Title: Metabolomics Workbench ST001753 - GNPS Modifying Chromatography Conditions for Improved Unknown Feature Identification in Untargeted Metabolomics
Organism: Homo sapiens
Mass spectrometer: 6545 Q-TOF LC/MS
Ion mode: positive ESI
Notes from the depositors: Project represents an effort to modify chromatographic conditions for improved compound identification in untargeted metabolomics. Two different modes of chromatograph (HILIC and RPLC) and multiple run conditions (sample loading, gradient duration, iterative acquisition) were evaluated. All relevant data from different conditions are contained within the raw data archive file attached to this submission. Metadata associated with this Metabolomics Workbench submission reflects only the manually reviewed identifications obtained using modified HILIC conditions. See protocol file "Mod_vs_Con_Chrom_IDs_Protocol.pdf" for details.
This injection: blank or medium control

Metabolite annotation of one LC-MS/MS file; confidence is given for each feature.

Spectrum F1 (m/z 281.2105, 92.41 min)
43.054 123 C3H7+
57.070 642 C4H9+
71.086 999 C5H11+
81.070 595 C6H9+
85.102 483 C6H13+
109.060 83
127.076 208 C7H11O2+
155.068 151
180.906 247
-> Composition C17H29O3+; not identified further. (p = 0.99)

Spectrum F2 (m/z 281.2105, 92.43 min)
43.055 999 C3H7+
57.070 728 C4H9+
71.085 677 C5H11+
81.069 353 C6H9+
99.081 54 C6H11O+
109.048 64
127.074 254 C7H11O2+
190.166 122
207.883 59
263.244 110
-> Composition C17H29O3+; not identified further. (p = 0.99)

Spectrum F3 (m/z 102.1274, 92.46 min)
41.036 455
43.054 635 C3H7+ loss of C3H9N
55.957 329
55.977 54
58.065 425 C3H8N+ loss of C3H8
58.087 24
74.096 999 C4H12N+ loss of C2H4
-> Composition C6H16N+; not identified further. Class: Organonitrogen compounds. (p = 1.00)

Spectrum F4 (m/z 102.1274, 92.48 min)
41.039 999 C3H5+ loss of C3H11N
43.055 358 C3H7+ loss of C3H9N
58.065 678 C3H8N+ loss of C3H8
73.940 162
84.082 230
84.111 21
102.128 649 C6H16N+ (precursor)
-> Composition C6H16N+; not identified further. Class: Organonitrogen compounds. (p = 1.00).
Chance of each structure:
- 0.09 trimethyl(propyl)azanium, CCC[N+](C)(C)C as [M]+
- 0.03 Triethylamine, CCN(CC)CC as [M+H]+
- 0.88 other

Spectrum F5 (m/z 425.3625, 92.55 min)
43.054 77
57.070 502 C4H9+ from *CC(C)C
71.085 999 C5H11+ from *CCC(C)C
81.070 102 C6H9+
85.101 481 C6H13+ from *CCCC(C)C
109.065 131 C7H9O+
127.075 142 C7H11O2+
127.147 48
155.070 831 C8H11O3+
-> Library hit: DINCH; C26H48O4; [M+H]+; CC(C)CCCCCCOC(=O)C1CCCCC1C(=O)OCCCCCCC(C)C. Stereochemistry is not determined.

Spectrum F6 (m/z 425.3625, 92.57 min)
43.054 86
57.070 457 C4H9+ from *CC(C)C
69.069 31
71.085 999 C5H11+ from *CCC(C)C
81.070 199 C6H9+
85.101 458 C6H13+ from *CCCC(C)C
109.065 141 C7H9O+
127.075 163 C7H11O2+
155.070 877 C8H11O3+
-> Putatively DINCH (C26H48O4, [M+H]+): CC(C)CCCCCCOC(=O)C1CCCCC1C(=O)OCCCCCCC(C)C Stereochemistry is not determined.

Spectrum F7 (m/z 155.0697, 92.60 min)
43.020 48
67.054 101 C5H7+ loss of C3H4O3
71.087 37
79.054 197 C6H7+ loss of C2H4O3
81.070 999 C6H9+ loss of C2H2O3
81.108 31
82.066 38
83.104 24
85.064 54 C5H9O+ loss of C3H2O2
-> Composition C8H11O3+; not identified further. (p = 1.00)

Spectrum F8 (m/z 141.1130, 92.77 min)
42.034 999 C2H4N+ loss of C4H9N3
42.062 41
44.050 584 C2H6N+ loss of C4H7N3
56.941 90
67.054 104
71.058 243
81.033 50
83.060 70 C4H7N2+ loss of C2H6N2
85.073 489
85.115 22
98.071 40 C4H8N3+ loss of C2H5N
112.088 394
-> Methenamine, C6H12N4, [M+H]+, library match (level 2). SMILES C1N2CN3CN1CN(C2)C3 A positional isomer or stereoisomer could give the same spectrum.

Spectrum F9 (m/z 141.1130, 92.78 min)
42.034 999 C2H4N+ loss of C4H9N3
42.065 38
43.055 113
71.060 79 C3H7N2+ loss of C3H6N2
85.079 332
98.070 140
112.082 48
-> Neutral formula C6H12N4 ([M+H]+); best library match Methenamine, SMILES C1N2CN3CN1CN(C2)C3. Isomers are not excluded.

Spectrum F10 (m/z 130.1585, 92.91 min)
41.038 342 C3H5+ loss of C5H15N
57.070 999 C4H9+ loss of C4H11N
97.936 104
-> Composition C8H20N+; not identified further. Class: Organonitrogen compounds. (p = 1.00)

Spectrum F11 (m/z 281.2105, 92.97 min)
43.054 359 C3H7+
43.066 89
57.071 999 C4H9+
71.085 559 C5H11+
81.068 657
81.096 51
85.102 522 C6H13+
109.064 149 C7H9O+
123.042 170
127.074 81
133.063 112
161.094 135
221.067 80
-> Composition C17H29O3+; not identified further. (p = 0.99)

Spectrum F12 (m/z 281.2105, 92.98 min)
43.054 625 C3H7+
57.070 999 C4H9+
71.085 537 C5H11+
81.069 280 C6H9+
85.101 450 C6H13+
109.062 201
127.073 94
155.068 74
157.086 88 C8H13O3+
181.159 79 C12H21O+
264.997 88
-> Composition C17H29O3+; not identified further. (p = 0.99)

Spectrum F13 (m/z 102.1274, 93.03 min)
41.039 340 C3H5+ loss of C3H11N
43.055 999 C3H7+ loss of C3H9N
60.080 296 C3H10N+ loss of C3H6
102.129 353 C6H16N+ (precursor)
-> Composition C6H16N+; not identified further. Class: Organonitrogen compounds. (p = 1.00)

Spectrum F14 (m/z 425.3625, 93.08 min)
43.055 85
57.070 476 C4H9+ from *CC(C)C
71.086 999 C5H11+ from *CCC(C)C
81.070 139 C6H9+
85.101 579 C6H13+ from *CCCC(C)C
109.065 142 C7H9O+
127.075 155 C7H11O2+
127.149 24 C9H19+ from *CCCCCCC(C)C
155.070 780 C8H11O3+
-> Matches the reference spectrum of DINCH. Formula C26H48O4, ion [M+H]+, structure CC(C)CCCCCCOC(=O)C1CCCCC1C(=O)OCCCCCCC(C)C.

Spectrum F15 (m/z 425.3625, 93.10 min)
43.055 46
57.071 555 C4H9+ from *CC(C)C
71.086 999 C5H11+ from *CCC(C)C
81.070 125 C6H9+
85.102 417 C6H13+ from *CCCC(C)C
109.065 160 C7H9O+
127.076 164 C7H11O2+
155.070 689 C8H11O3+
-> [M+H]+, C26H48O4, CC(C)CCCCCCOC(=O)C1CCCCC1C(=O)OCCCCCCC(C)C, DINCH [level 2]

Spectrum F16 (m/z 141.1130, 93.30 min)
42.034 794 C2H4N+ loss of C4H9N3
44.048 159 C2H6N+ loss of C4H7N3
44.063 36
58.066 375 C3H8N+ loss of C3H5N3
58.090 40
71.061 422 C3H7N2+ loss of C3H6N2
71.093 30
85.074 437
95.085 227
95.110 31
112.087 999 C5H10N3+ loss of CH3N
-> [M+H]+, C6H12N4, C1N2CN3CN1CN(C2)C3, Methenamine [level 2] Isomers are not excluded. Compound class: Organoheterocyclic compounds > Triazinanes.

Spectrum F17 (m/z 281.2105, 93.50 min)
43.054 310 C3H7+
57.069 999 C4H9+
71.085 773 C5H11+
81.069 253 C6H9+
85.102 34
109.063 255
127.062 33
155.068 30
-> Composition C17H29O3+; not identified further. (p = 0.99)

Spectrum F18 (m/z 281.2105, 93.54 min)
43.054 425 C3H7+
57.033 72 C3H5O+
57.071 999 C4H9+
71.086 899 C5H11+
81.069 859 C6H9+
85.104 246
127.076 108 C7H11O2+
155.072 66
-> Composition C17H29O3+; not identified further. (p = 0.99)

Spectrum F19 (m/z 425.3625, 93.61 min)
43.054 79
57.070 571 C4H9+ from *CC(C)C
71.085 999 C5H11+ from *CCC(C)C
81.069 123 C6H9+
85.101 466 C6H13+ from *CCCC(C)C
109.065 168 C7H9O+
127.074 119 C7H11O2+
127.147 27 C9H19+ from *CCCCCCC(C)C
155.070 906 C8H11O3+
-> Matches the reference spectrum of DINCH. Formula C26H48O4, ion [M+H]+, structure CC(C)CCCCCCOC(=O)C1CCCCC1C(=O)OCCCCCCC(C)C.

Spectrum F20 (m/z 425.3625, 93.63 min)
43.055 40
57.070 590 C4H9+ from *CC(C)C
71.086 999 C5H11+ from *CCC(C)C
81.070 128 C6H9+
85.101 562 C6H13+ from *CCCC(C)C
109.064 140 C7H9O+
127.075 152 C7H11O2+
127.148 30 C9H19+ from *CCCCCCC(C)C
155.070 731 C8H11O3+
-> DINCH, C26H48O4, [M+H]+, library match (level 2). SMILES CC(C)CCCCCCOC(=O)C1CCCCC1C(=O)OCCCCCCC(C)C
